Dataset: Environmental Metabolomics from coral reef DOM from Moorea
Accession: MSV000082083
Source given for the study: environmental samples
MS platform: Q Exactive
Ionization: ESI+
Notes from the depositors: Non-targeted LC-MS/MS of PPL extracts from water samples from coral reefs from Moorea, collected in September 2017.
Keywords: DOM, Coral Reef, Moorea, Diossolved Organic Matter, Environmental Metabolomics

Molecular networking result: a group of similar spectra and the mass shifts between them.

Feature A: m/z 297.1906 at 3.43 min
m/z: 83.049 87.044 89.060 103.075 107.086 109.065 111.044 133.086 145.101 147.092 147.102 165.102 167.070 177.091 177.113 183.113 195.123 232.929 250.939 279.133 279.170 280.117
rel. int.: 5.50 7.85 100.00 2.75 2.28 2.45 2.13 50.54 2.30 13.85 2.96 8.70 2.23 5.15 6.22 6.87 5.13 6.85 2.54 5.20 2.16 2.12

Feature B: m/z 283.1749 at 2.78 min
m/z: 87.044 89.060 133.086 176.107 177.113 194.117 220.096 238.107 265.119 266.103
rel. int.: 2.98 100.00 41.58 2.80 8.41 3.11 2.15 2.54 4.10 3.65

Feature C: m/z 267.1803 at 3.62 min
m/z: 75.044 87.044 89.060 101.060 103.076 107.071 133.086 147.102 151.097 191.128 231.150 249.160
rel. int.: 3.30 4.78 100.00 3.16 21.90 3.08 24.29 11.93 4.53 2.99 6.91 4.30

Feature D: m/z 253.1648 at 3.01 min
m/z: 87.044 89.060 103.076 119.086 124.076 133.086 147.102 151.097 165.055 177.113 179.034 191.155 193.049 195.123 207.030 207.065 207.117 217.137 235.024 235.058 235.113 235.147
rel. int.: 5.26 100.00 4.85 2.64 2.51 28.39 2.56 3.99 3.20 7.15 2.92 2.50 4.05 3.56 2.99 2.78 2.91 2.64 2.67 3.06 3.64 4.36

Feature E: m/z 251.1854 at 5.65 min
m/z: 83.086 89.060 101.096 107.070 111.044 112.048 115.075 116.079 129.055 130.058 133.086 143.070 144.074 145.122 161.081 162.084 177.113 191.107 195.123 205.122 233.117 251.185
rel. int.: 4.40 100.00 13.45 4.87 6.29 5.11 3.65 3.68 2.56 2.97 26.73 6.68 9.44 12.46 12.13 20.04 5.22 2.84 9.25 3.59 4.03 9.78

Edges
A vs B: delta m/z 14.016, +CH2
B vs D: delta m/z 30.010, +CH2O
C vs D: delta m/z 14.016, +CH2
D vs E: delta m/z 1.979, +O -CH2

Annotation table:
B: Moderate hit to Hexaethylene glycol, OCCOCCOCCOCCOCCOCCO; C12H26O7 as [M+H]+. The formula is firmer than the structure. Compound class: Organic oxygen compounds / Organooxygen compounds.
A: Tentative composition C13H29O7+.
D: C11H25O6+; most likely C11H24O6 as [M+H]+. No structure assigned. Likely class: Organooxygen compounds.
C: Composition C12H27O6+; not identified further. Likely class: Organooxygen compounds. Estimated probability 0.97.
E: Formula C12H26O5, ion [M+H]+. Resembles Tetraethyleneglycol monobutyl ether (CCCCOCCOCCOCCOCCO) but not peak for peak; possibly an isomer.
